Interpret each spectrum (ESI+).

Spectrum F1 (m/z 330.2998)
10-100% at m/z 60.0448 [C2H6NO+] 67.0546 [C5H7+] 69.0702 [C5H9+] 70.0654 [C4H8N+] 81.0700 [C6H9+] 83.0856 [C6H11+] 95.0855 [C7H11+] 97.1012 [C7H13+] 109.1012 [C8H13+] 252.2684 [C17H34N+] 270.2788 [C17H36NO+] 294.2785 [C19H36NO+] 312.2891 [C19H38NO2+] 330.2997 [C19H40NO3+ (precursor)].
0-10% at m/z 55.0547 [C4H7+] 57.0704 [C4H9+] 71.0858 [C5H11+] 102.0550 [C4H8NO2+] 123.1168 [C9H15+] 203.1066 240.2686 [C16H34N+] 253.1961 253.2722 277.2160 288.2890 [C17H38NO2+] 312.3231 313.2935.
Call: Likely formula C19H39NO3 ([M+H]+, ion C19H40NO3+). (p = 0.97). It comes off at 5.3 min.

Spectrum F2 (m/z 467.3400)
10-100% at m/z 55.0547 [C4H7+] 57.0704 [C4H9+] 67.0546 [C5H7+] 69.0702 [C5H9+] 71.0858 [C5H11+] 79.0544 [C6H7+] 81.0700 [C6H9+] 83.0856 [C6H11+] 93.0699 [C7H9+] 95.0855 [C7H11+] 97.1012 [C7H13+] 105.0699 [C8H9+] 107.0855 [C8H11+] 109.1012 [C8H13+] 111.1167 [C8H15+] 119.0855 [C9H11+] 121.1011 123.0804 [C8H11O+] 123.1168 [C9H15+] 125.0961 [C8H13O+] 127.1116 [C8H15O+] 133.1011 135.1167 137.1324 [C10H17+] 139.1118 [C9H15O+] 147.1169 [C11H15+] 149.1325 [C11H17+] 151.0755 [C9H11O2+] 161.1326 [C12H17+] 163.1481 [C12H19+] 189.1121 [C9H17O4+] 261.2212 [C18H29O+] 279.2315 [C18H31O2+] 447.3469 449.3261 [C27H45O5+] 467.3339 [C27H47O6+ (precursor)].
Call: The ion is C27H47O6+. (p = 0.97). It comes off at 5.3 min.

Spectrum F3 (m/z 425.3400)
10-100% at m/z 57.0704 [C4H9+] 67.0546 [C5H7+] 69.0702 [C5H9+] 71.0858 [C5H11+] 81.0700 [C6H9+] 83.0857 [C6H11+] 85.0285 [C4H5O2+] 93.0699 [C7H9+] 95.0855 [C7H11+] 97.1012 [C7H13+] 105.0699 [C8H9+] 107.0855 [C8H11+] 109.1012 [C8H13+] 119.0855 [C9H11+] 121.1011 123.1167 [C9H15+] 131.0854 [C10H11+] 133.1012 135.1167 145.1011 [C11H13+] 147.1169 [C11H15+] 149.0962 [C10H13O+] 149.1325 [C11H17+] 159.1170 [C12H15+] 161.1325 [C12H17+] 163.1481 [C12H19+] 173.1325 [C13H17+] 175.1483 [C13H19+] 177.1638 [C13H21+] 183.0415 187.1480 [C14H19+] 189.1635 [C14H21+] 201.1638 [C15H21+] 205.1588 [C14H21O+] 407.3337 [C29H43O+] 425.3410 [C29H45O2+ (precursor)].
Call: The ion is C29H45O2+. (p = 1.00). It comes off at 5.4 min.

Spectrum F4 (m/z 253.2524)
10-100% at m/z 55.0547 [C4H7+] 57.0704 [C4H9+] 67.0546 [C5H7+] 69.0702 [C5H9+] 71.0858 [C5H11+] 81.0700 [C6H9+] 83.0856 [C6H11+] 85.1012 [C6H13+] 95.0855 [C7H11+] 97.1012 [C7H13+] 109.1012 [C8H13+] 111.1168 [C8H15+] 123.1168 [C9H15+] 141.1273 [C9H17O+] 155.0855 197.1323 211.1481 253.2524 [C17H33O+ (precursor)].
0-10% at m/z 73.0650 [C4H9O+] 79.0544 [C6H7+] 85.0650 [C5H9O+] 93.0699 [C7H9+] 96.0889 107.0855 [C8H11+] 119.0858 121.1012 133.1009 137.1324 [C10H17+] 151.1479 [C11H19+] 155.1430 [C10H19O+] 169.1010 169.1590 [C11H21O+] 171.1168 183.1166 235.2417 [C17H31+].
Call: The ion is C17H33O+. Likely class: Fatty Acyls. (p = 1.00). It comes off at 5.5 min.

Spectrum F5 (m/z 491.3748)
10-100% at m/z 55.0547 [C4H7+] 67.0546 [C5H7+] 69.0702 [C5H9+] 71.0858 79.0544 [C6H7+] 81.0700 [C6H9+] 83.0857 [C6H11+] 85.0649 91.0542 [C7H7+] 93.0699 [C7H9+] 95.0855 [C7H11+] 101.0597 105.0699 [C8H9+] 107.0855 [C8H11+] 109.1012 [C8H13+] 119.0855 [C9H11+] 121.1011 123.1167 [C9H15+] 131.0855 [C10H11+] 133.1011 135.0804 [C9H11O+] 135.1167 137.0961 [C9H13O+] 145.1011 [C11H13+] 147.1168 [C11H15+] 149.0962 [C10H13O+] 149.1324 [C11H17+] 155.1067 161.1326 [C12H17+] 163.1482 [C12H19+] 165.0911 [C10H13O2+] 187.1480 [C14H19+] 205.1587 251.2006 361.3102 473.3642.
Call: Level 3: related to the [M+H]+ ion of Panaxatriol, CC1(C)CCCC(C)(C2CCC3(C)C2C(O)CC2C4(C)CCC(O)C(C)(C)C4C(O)CC23C)O1, with +O -H2 (+13.9793 Da). Likely C30H50O5, observed as [M+H]+. Likely change: CH2 oxidized to a carbonyl. Treat the relationship as a lead only. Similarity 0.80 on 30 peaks. It comes off at 5.4 min.

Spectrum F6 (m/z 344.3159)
10-100% at m/z 60.0448 [C2H6NO+] 67.0546 [C5H7+] 69.0702 [C5H9+] 70.0654 [C4H8N+] 81.0700 [C6H9+] 83.0856 [C6H11+] 95.0855 [C7H11+] 97.1012 [C7H13+] 109.1012 [C8H13+] 187.1117 266.2838 [C18H36N+] 284.2942 [C18H38NO+] 308.2940 [C20H38NO+] 326.3050 [C20H40NO2+] 344.3157 [C20H42NO3+ (precursor)].
0-10% at m/z 55.0547 [C4H7+] 57.0704 [C4H9+] 71.0858 [C5H11+] 102.0549 [C4H8NO2+] 111.1167 [C8H15+] 123.1167 [C9H15+] 254.2840 [C17H36N+] 267.2878 302.3046 [C18H40NO2+] 327.3084.
Call: Lipid Cer 20:0;O2 (C20H41NO3, [M+H]+); chains and positions are not fixed. (p = 0.91). It comes off at 5.4 min.

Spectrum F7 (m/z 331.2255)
10-100% at m/z 107.0855 [C8H11+] 149.0961 [C10H13O+] 161.1325 [C12H17+] 163.1117 [C11H15O+] 189.1273 [C13H17O+] 197.1324 [C15H17+] 215.1432 [C15H19O+] 253.1949 [C19H25+] 271.2052 [C19H27O+] 331.2263 [C21H31O3+ (precursor)].
0-10% at m/z 81.0700 93.0699 [C7H9+] 95.0855 [C7H11+] 105.0699 109.1012 [C8H13+] 119.0855 121.1011 123.1168 [C9H15+] 133.1011 135.1167 145.1012 [C11H13+] 147.1168 [C11H15+] 153.0908 [C9H13O2+] 159.1168 [C12H15+] 161.0962 171.1169 173.1325 [C13H17+] 175.1118 201.1272 [C14H17O+] 203.1067 211.1481 [C16H19+] 229.1586 [C16H21O+] 229.1945 [C17H25+] 243.2104 [C18H27+] 272.2084 313.2150 [C21H29O2+].
Call: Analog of 7-oxo-13-epi-pimara-8,15-dien-18-oic acid (C=CC1(C)CCC2=C(C1)C(=O)CC1C(C)(C(=O)O)CCCC21C); mass difference +14.0157, +CH2. So [M+H]+ of C21H30O3. Probably one more CH2 (methylated form or homolog); the site is not known. The link is tentative. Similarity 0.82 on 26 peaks. It comes off at 5.4 min.

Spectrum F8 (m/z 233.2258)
10-100% at m/z 67.0546 [C5H7+] 69.0702 [C5H9+] 79.0544 [C6H7+] 81.0700 [C6H9+] 93.0699 [C7H9+] 95.0855 [C7H11+] 107.0855 [C8H11+] 109.1012 [C8H13+] 121.1012 135.1167 137.1324 [C10H17+] 149.1325 [C11H17+] 151.1481 [C11H19+] 233.2263 [C17H29+ (precursor)].
0-10% at m/z 55.0547 [C4H7+] 57.0704 [C4H9+] 83.0856 [C6H11+] 97.1011 [C7H13+] 123.1167 [C9H15+] 163.1481 [C12H19+] 165.1639 [C12H21+].
Call: The ion is C17H29+. (p = 1.00). It comes off at 5.4 min.
Chance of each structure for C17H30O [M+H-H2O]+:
heptadeca-7,9,12-trien-6-ol, CCCCC=CCC=CC=CC(O)CCCCC (11%)
C=CCCCCCC(O)C=CC=CCCCCC (in silico) (4%)
not listed (85%)

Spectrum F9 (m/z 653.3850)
10-100% at m/z 81.0701 [C6H9+] 95.0855 [C7H11+] 595.3832 653.3871 [C33H58NaO11+ (precursor)].
0-10% at m/z 55.0548 [C4H7+] 57.0704 [C4H9+] 67.0546 [C5H7+] 69.0703 [C5H9+] 71.0858 [C5H11+] 83.0857 [C6H11+] 93.0700 [C7H9+] 97.1011 [C7H13+] 99.0807 [C6H11O+] 105.0698 [C8H9+] 107.0856 [C8H11+] 109.1013 [C8H13+] 111.0804 [C7H11O+] 119.0857 [C9H11+] 121.1011 123.0802 [C8H11O+] 123.1168 [C9H15+] 125.0963 [C8H13O+] 131.0853 [C10H11+] 133.1012 135.1165 147.1169 [C11H15+] 151.1118 [C10H15O+] 161.1327 [C12H17+] 173.1323 [C13H17+] 187.1121 [C13H15O+] 242.2846 293.2086 [C16H30NaO3+] 295.2266 447.3476 480.4810 481.4814.
Call: Likely formula C33H58O11 ([M+Na]+, ion C33H58NaO11+). This ion alone may not settle the call. (p = 0.93). It comes off at 5.4 min.

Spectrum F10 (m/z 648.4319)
10-100% at m/z 57.0704 [C4H9+] 71.0858 [C5H11+] 85.1013 [C6H13+] 87.0442 [C4H7O2+] 89.0598 [C4H9O2+] 103.0390 [C4H7O3+] 121.0648 [C8H9O+] 131.0703 [C6H11O3+] 133.0859 147.0653 [C6H11O4+] 175.0968 [C8H15O4+] 247.2055 [C17H27O+] 291.2314 [C19H31O2+] 369.1733.
0-10% at m/z 59.0496 81.0700 93.0700 [C7H9+] 95.0856 135.0804 [C9H11O+] 147.0804 [C10H11O+] 149.0962 [C10H13O+] 165.0910 [C10H13O2+] 351.1614 370.1756 447.3472.
Call: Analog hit: Nonoxynol-9 | CCCCCCCCCc1ccc(OCCOCCOCCOCCOCCOCCOCCOCCOCCO)cc1 | [M+NH4]+ | delta +13.9793 | +O -H2. So [M+NH4]+ of C33H58O11. The link is tentative. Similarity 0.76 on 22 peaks. It comes off at 5.4 min.

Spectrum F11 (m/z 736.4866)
10-100% at m/z 57.0704 [C4H9+] 71.0858 [C5H11+] 85.1013 [C6H13+] 87.0441 [C4H7O2+] 89.0597 [C4H9O2+] 103.0390 [C4H7O3+] 131.0703 [C6H11O3+] 133.0859 247.2054 [C17H27O+] 291.2313 [C19H31O2+].
0-10% at m/z 121.0647 [C8H9O+] 147.0651 [C6H11O4+] 147.0803 [C10H11O+] 165.0910 [C10H13O2+] 175.0968 [C8H15O4+] 447.3470.
Call: Likely formula C37H66O13 ([M+NH4]+, ion C37H70NO13+). Likely class: Phenol ethers. (p = 0.99). It comes off at 5.3 min.
Chance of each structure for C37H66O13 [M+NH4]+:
CCCCCCCCCc1ccc(OCCOCCOCCOCCOCCOCCOCCOCCOCCOCCOCC(=O)O)cc1 (45%)
CCC(C)CCC(CC)c1ccc(OCCOCCOCCOCCOCCOCCOCCOCCOCCOCCOCC(=O)O)cc1 (7%)
not listed (48%)

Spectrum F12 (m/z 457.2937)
10-100% at m/z 57.0704 [C4H9+] 67.0546 [C5H7+] 69.0702 [C5H9+] 81.0700 [C6H9+] 83.0856 [C6H11+] 95.0855 [C7H11+] 97.1012 [C7H13+] 107.0855 [C8H11+] 109.1012 [C8H13+] 121.1011 123.1168 [C9H15+] 125.0961 [C8H13O+] 133.1011 135.1168 143.1067 [C8H15O2+] 149.0962 [C10H13O+] 187.1117 [C13H15O+] 213.1273 [C15H17O+] 279.2317 [C18H31O2+] 283.2052 [C20H27O+] 439.2831 [C28H39O4+] 457.2893.
0-10% at m/z 55.0547 [C4H7+] 71.0858 [C5H11+] 93.0699 [C7H9+] 111.1168 [C8H15+] 119.0855 [C9H11+] 147.1168 [C11H15+] 149.1325 [C11H17+] 159.0807 [C11H11O+] 161.1325 [C12H17+] 165.0910 [C10H13O2+] 173.1325 [C13H17+] 175.1483 [C13H19+] 241.1588 [C17H21O+] 447.3466.
Call: Ion formula probably C28H41O5+. (p = 0.87). It comes off at 5.4 min.

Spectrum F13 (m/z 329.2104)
10-100% at m/z 187.1117 [C13H15O+] 269.1897 [C19H25O+] 329.2108 [C21H29O3+ (precursor)].
0-10% at m/z 171.0804 [C12H11O+] 199.1116 [C14H15O+] 213.1273 [C15H17O+] 227.1432 [C16H19O+].
Call: Likely formula C21H28O3 ([M+H]+, ion C21H29O3+). (p = 0.99). It comes off at 5.5 min.
Chance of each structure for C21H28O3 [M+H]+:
methyl 7-oxodehydroabietate, COC(=O)C1(C)CCCC2(C)c3ccc(C(C)C)cc3C(=O)CC12 (49%)
COC(=O)C1(C)CCCC2(C)c3cc(O)c(C(C)C)cc3C=CC12 (14%)
C=C(C)c1cc(O)cc2c1CCC1C(C)(C(=O)OC)CCCC21C (6%)
not listed (31%)

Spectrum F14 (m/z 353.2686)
10-100% at m/z 55.0184 [C3H3O+] 55.0547 [C4H7+] 57.0340 [C3H5O+] 57.0704 [C4H9+] 67.0546 [C5H7+] 69.0702 [C5H9+] 71.0858 [C5H11+] 79.0544 [C6H7+] 81.0700 [C6H9+] 83.0856 [C6H11+] 93.0699 [C7H9+] 95.0855 [C7H11+] 97.0648 [C6H9O+] 97.1012 [C7H13+] 107.0855 [C8H11+] 109.1012 [C8H13+] 111.0804 [C7H11O+] 121.1012 123.1167 [C9H15+] 135.1167 137.1324 [C10H17+] 149.1325 [C11H17+] 151.1483 [C11H19+] 153.1274 [C10H17O+] 163.1484 [C12H19+] 167.1430 [C11H19O+] 169.1221 [C10H17O2+] 183.1380 [C11H19O2+] 233.2263 [C17H29+] 243.2107 [C18H27+] 251.2365 [C17H31O+] 261.2211 [C18H29O+] 279.2312 [C18H31O2+] 353.2687 [C21H37O4+ (precursor)].
0-10% at m/z 133.1011 169.1586 [C11H21O+].
Call: The ion is C21H37O4+. (p = 1.00). It comes off at 5.3 min.

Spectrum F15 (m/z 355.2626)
10-100% at m/z 67.0546 [C5H7+] 81.0700 [C6H9+] 93.0699 [C7H9+] 95.0855 [C7H11+] 105.0699 [C8H9+] 107.0855 [C8H11+] 109.1012 [C8H13+] 119.0855 [C9H11+] 121.1012 123.1168 [C9H15+] 131.0855 [C10H11+] 133.1012 135.1167 145.1011 [C11H13+] 147.1168 [C11H15+] 149.1326 [C11H17+] 159.1169 [C12H15+] 161.1326 [C12H17+] 187.1482 [C14H19+] 199.1481 [C15H19+] 201.1637 [C15H21+] 213.1637 [C16H21+] 215.1796 [C16H23+] 225.1639 [C17H21+] 227.1795 [C17H23+] 261.1843 [C17H25O2+] 309.2570 [C23H33+] 319.2410 [C24H31+] 337.2516 [C24H33O+] 355.2624 [C24H35O2+ (precursor)].
0-10% at m/z 79.0545 [C6H7+] 173.1326 [C13H17+] 185.1325 [C14H17+] 211.1482 [C16H19+] 255.1744 [C18H23O+] 259.1688 [C17H23O2+].
Call: The ion is C24H35O2+. (p = 1.00). It comes off at 5.5 min.

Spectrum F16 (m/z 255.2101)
10-100% at m/z 131.0855 [C10H11+] 173.1325 [C13H17+] 185.1324 [C14H17+].
0-10% at m/z 159.1169 [C12H15+] 174.1358.
Call: The ion is C19H27+. (p = 1.00). It comes off at 5.4 min.

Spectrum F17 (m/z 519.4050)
10-100% at m/z 55.0184 [C3H3O+] 55.0547 [C4H7+] 67.0546 [C5H7+] 69.0702 [C5H9+] 71.0858 [C5H11+] 79.0544 [C6H7+] 81.0701 [C6H9+] 83.0857 [C6H11+] 93.0699 [C7H9+] 95.0855 [C7H11+] 97.1012 [C7H13+] 105.0699 [C8H9+] 107.0855 [C8H11+] 109.1012 [C8H13+] 119.0855 [C9H11+] 121.1012 123.1168 [C9H15+] 125.0961 [C8H13O+] 131.0855 [C10H11+] 133.1011 135.0804 [C9H11O+] 135.1168 139.1117 [C9H15O+] 145.1011 [C11H13+] 147.1168 [C11H15+] 149.0962 [C10H13O+] 159.1169 [C12H15+] 163.1481 [C12H19+] 187.1482 [C14H19+] 205.1588 [C14H21O+] 239.0891 251.2007 [C16H27O2+] 345.2788 [C23H37O2+] 369.2788 405.2999 [C25H41O4+] 501.3944 [C32H53O4+].
Call: Likely formula C32H54O5 ([M+H]+, ion C32H55O5+). (p = 0.74). It comes off at 5.4 min.

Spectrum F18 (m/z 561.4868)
10-100% at m/z 55.0547 [C4H7+] 57.0704 [C4H9+] 67.0546 [C5H7+] 69.0702 [C5H9+] 81.0700 [C6H9+] 83.0856 [C6H11+] 93.0699 [C7H9+] 95.0855 [C7H11+] 97.1012 [C7H13+] 107.0855 [C8H11+] 109.1012 [C8H13+] 119.0855 [C9H11+] 121.1011 123.1168 [C9H15+] 133.1011 135.1167 149.1325 [C11H17+] 307.2625 [C20H35O2+] 543.4766 [C36H63O3+] 561.4877 [C36H65O4+ (precursor)].
0-10% at m/z 71.0858 [C5H11+] 79.0544 [C6H7+] 105.0699 [C8H9+] 111.1168 [C8H15+] 125.0961 [C8H13O+] 131.0854 [C10H11+] 137.1324 [C10H17+] 145.1012 [C11H13+] 147.1168 [C11H15+] 151.1481 [C11H19+] 159.1168 [C12H15+] 165.1638 [C12H21+] 173.1325 [C13H17+] 293.2468 [C19H33O2+] 321.2783 [C21H37O2+] 419.3887 [C28H51O2+].
Call: The ion is C36H65O4+. (p = 1.00). It comes off at 5.3 min.

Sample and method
Organism: Homo sapiens
Acquired on: Q Exactive
This injection: extract: ethanol-water (9:1); method: C18 positive ESI, Q Exactive; clinical group: healthy; material: feces
Data set: Amerindians UrbanizationGradient
